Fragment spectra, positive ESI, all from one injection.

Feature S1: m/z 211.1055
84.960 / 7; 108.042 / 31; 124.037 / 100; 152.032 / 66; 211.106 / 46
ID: C8H16N2NaO3+; most likely C8H16N2O3 as [M+Na]+. No structure assigned. Class: Carboxylic acids and derivatives. RT = 24 s.
Chance of each structure for C8H16N2O3 [M+Na]+: DIBOA tetrahexose, C[N+](C)(C)C(CCC(N)=O)C(=O)[O-]: 0.25 | not listed: 0.75
Peaks: 108.042 C4H7NNaO+ | 124.037 C4H7NNaO2+ loss of C4H9NO | 152.032 C5H7NNaO3+ loss of C3H9N | 211.106 C8H16N2NaO3+ precursor

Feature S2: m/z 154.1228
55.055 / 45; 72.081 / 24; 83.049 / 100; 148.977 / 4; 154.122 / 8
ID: The ion is C9H16NO+. RT = 201 s.
Peaks: 55.055 C4H7+ loss of C5H9NO | 72.081 C4H10N+ loss of C5H6O | 83.049 C5H7O+ loss of C4H9N | 154.122 C9H16NO+ precursor

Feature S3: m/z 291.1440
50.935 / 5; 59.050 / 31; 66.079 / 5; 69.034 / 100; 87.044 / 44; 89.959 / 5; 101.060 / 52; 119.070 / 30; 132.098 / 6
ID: C13H23O7+; most likely C13H22O7 as [M+H]+. No structure assigned. Class: Carboxylic acids and derivatives. RT = 223 s.
Chance of each structure for C13H22O7 [M+H]+: COC(=O)CC(C)OC(=O)CC(C)OC(=O)CC(C)O: 0.33 | 3-[3-(4-hydroxybutanoyloxy)pentanoyloxy]butanoic acid, CCC(CC(=O)OC(C)CC(=O)O)OC(=O)CCCO: 0.04 | not listed: 0.63
Peaks: 59.050 C3H7O+ | 69.034 C4H5O+ | 87.044 C4H7O2+ | 101.060 C5H9O2+ | 119.070 C5H11O3+

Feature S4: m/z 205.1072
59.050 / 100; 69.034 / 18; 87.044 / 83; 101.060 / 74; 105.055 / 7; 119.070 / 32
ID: C9H17O5+; most likely C9H16O5 as [M+H]+. No structure assigned. RT = 223 s.
Chance of each structure for C9H16O5 [M+H]+: [(2R)-4-methoxy-4-oxobutan-2-yl] (3R)-3-hydroxybutanoate, COC(=O)CC(C)OC(=O)CC(C)O (in silico): 0.11 | not listed: 0.89
Peaks: 59.050 C3H7O+ | 69.034 C4H5O+ | 87.044 C4H7O2+ | 101.060 C5H9O2+ | 105.055 C4H9O3+ | 119.070 C5H11O3+ loss of C4H6O2

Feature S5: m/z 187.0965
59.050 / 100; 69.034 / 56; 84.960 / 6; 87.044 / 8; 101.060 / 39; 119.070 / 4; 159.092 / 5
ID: The ion is C9H15O4+. RT = 224 s.
Peaks: 59.050 C3H7O+ | 69.034 C4H5O+ | 87.044 C4H7O2+ | 101.060 C5H9O2+ loss of C4H6O2 | 119.070 C5H11O3+ loss of C4H4O

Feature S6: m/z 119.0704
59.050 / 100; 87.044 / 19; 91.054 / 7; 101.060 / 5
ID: The ion is C5H11O3+. RT = 225 s.
Peaks: 59.050 C3H7O+ loss of C2H4O2 | 87.044 C4H7O2+ loss of CH4O | 101.060 C5H9O2+ loss of H2O

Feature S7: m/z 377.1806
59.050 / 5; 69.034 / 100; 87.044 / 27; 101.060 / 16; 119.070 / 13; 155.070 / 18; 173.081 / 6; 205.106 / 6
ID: The ion is C17H29O9+. Class: Carboxylic acids and derivatives. RT = 262 s.
Peaks: 59.050 C3H7O+ | 69.034 C4H5O+ | 87.044 C4H7O2+ | 101.060 C5H9O2+ | 119.070 C5H11O3+ | 155.070 C8H11O3+ | 173.081 C8H13O4+ | 205.106 C9H17O5+

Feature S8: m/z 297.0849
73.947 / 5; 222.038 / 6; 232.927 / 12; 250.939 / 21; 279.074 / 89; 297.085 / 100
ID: Best structure, with high confidence: Flunixin, Cc1c(Nc2ncccc2C(=O)O)cccc1C(F)(F)F (C14H11F3N2O2, [M+H]+). Class: Benzene and substituted derivatives. RT = 279 s.
Chance of each structure for C14H11F3N2O2 [M+H]+: Flunixin, Cc1c(Nc2ncccc2C(=O)O)cccc1C(F)(F)F: 0.95 | not listed: 0.05
Peaks: 279.074 C14H10F3N2O+ loss of H2O | 297.085 C14H12F3N2O2+ precursor

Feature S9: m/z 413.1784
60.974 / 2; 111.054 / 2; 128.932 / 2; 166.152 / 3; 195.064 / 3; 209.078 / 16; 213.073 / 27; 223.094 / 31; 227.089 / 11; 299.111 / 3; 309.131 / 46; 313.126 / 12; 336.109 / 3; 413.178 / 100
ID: C18H30NaO9+; most likely C18H30O9 as [M+Na]+. No structure assigned. RT = 283 s.
Chance of each structure for C18H30O9 [M+Na]+: CCOC(=O)CC(C)OC(=O)CC(C)OC(=O)CC(C)OC(=O)CC(C)O (in silico): 0.19 | not listed: 0.81
Peaks: 195.064 C8H12NaO4+ | 209.078 C9H14NaO4+ | 213.073 C8H14NaO5+ | 223.094 C10H16NaO4+ | 227.089 C9H16NaO5+ | 299.111 C12H20NaO7+ | 309.131 C14H22NaO6+ | 313.126 C13H22NaO7+ | 413.178 C18H30NaO9+ precursor

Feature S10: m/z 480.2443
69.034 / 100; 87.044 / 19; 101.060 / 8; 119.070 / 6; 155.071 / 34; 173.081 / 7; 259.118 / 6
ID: C21H38NO11+; most likely C21H34O11 as [M+NH4]+. No structure assigned. Class: Carboxylic acids and derivatives. RT = 292 s.
Chance of each structure for C21H34O11 [M+NH4]+: COC(=O)CC(C)OC(=O)CC(C)OC(=O)CC(C)OC(=O)CC(C)OC(=O)CC(C)O (in silico): 0.20 | not listed: 0.80
Peaks: 69.034 C4H5O+ | 87.044 C4H7O2+ | 101.060 C5H9O2+ | 119.070 C5H11O3+ | 155.071 C8H11O3+ | 173.081 C8H13O4+ | 259.118 C12H19O6+

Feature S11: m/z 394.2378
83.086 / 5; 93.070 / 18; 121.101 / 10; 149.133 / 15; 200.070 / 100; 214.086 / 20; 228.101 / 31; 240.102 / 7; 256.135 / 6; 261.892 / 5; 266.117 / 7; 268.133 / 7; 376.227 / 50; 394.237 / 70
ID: The ion is C25H32NO3+. RT = 310 s.
Peaks: 83.086 C6H11+ | 93.070 C7H9+ | 121.101 C9H13+ | 149.133 C11H17+ | 200.070 C12H10NO2+ | 214.086 C13H12NO2+ | 228.101 C14H14NO2+ | 240.102 C15H14NO2+ | 266.117 C17H16NO2+ | 268.133 C17H18NO2+ | 376.227 C25H30NO2+ loss of H2O | 394.237 C25H32NO3+ precursor

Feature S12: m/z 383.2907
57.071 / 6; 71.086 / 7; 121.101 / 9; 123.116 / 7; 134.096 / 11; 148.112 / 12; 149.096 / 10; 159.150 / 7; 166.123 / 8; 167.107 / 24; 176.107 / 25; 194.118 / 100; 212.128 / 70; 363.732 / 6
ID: C21H39N2O4+; most likely C21H35NO4 as [M+NH4]+. No structure assigned. RT = 449 s.
Peaks: 57.071 C4H9+ | 71.086 C5H11+ | 121.101 C9H13+ | 134.096 C9H12N+ | 148.112 C10H14N+ | 149.096 C10H13O+ | 159.150 C8H19N2O+ | 166.123 C10H16NO+ | 167.107 C10H15O2+ | 176.107 C11H14NO+ | 194.118 C11H16NO2+ | 212.128 C11H18NO3+

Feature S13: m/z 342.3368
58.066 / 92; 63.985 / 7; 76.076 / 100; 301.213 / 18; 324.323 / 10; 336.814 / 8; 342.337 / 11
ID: C21H44NO2+; most likely C21H43NO2 as [M+H]+. No structure assigned. Class: Fatty Acyls. RT = 497 s.
Chance of each structure for C21H43NO2 [M+H]+: N-(2-hydroxypropyl)octadecanamide, CCCCCCCCCCCCCCCCCC(=O)NCC(C)O: 0.48 | not listed: 0.52
Peaks: 58.066 C3H8N+ | 76.076 C3H10NO+ | 342.337 C21H44NO2+ precursor

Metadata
Source given for the study: environmental samples
Instrument: Q Exactive
Method: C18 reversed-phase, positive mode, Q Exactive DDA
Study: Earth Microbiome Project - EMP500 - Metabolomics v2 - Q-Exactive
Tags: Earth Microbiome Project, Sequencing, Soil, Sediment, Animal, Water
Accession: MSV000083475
